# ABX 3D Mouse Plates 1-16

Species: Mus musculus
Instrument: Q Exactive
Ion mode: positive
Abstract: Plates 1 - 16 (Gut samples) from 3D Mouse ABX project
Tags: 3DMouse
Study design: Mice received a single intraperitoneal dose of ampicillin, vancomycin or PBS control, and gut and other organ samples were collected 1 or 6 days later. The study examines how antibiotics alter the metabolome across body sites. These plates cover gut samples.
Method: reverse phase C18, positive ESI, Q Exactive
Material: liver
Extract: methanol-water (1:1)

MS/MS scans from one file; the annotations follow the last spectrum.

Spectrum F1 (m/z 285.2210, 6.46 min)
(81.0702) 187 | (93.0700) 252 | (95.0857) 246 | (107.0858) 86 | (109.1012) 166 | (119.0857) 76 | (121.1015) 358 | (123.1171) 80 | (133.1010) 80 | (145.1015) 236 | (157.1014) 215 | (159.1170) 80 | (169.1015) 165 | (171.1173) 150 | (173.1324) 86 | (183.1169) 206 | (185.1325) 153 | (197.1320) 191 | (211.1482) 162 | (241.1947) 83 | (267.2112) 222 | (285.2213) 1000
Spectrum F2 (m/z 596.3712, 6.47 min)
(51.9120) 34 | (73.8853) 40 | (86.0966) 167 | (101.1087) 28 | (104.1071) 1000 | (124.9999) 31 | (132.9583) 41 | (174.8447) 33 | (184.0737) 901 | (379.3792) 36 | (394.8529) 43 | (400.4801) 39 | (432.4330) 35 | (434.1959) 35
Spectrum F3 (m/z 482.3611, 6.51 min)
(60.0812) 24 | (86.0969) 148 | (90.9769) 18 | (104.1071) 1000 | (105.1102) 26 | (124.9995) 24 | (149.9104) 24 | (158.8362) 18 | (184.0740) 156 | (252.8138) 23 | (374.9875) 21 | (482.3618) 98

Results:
F1 (285.2210): The ion is C20H29O+.
F2 (596.3712): LPC 24:6, C32H54NO7P, [M+H]+; lysophosphatidylcholine by its class-specific fragments. The chain is known only by its carbons and double bonds.
F3 (482.3611): LPC O-16:0, C24H52NO6P, [M+H]+ (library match). Belongs to ether lysophosphatidylcholine.
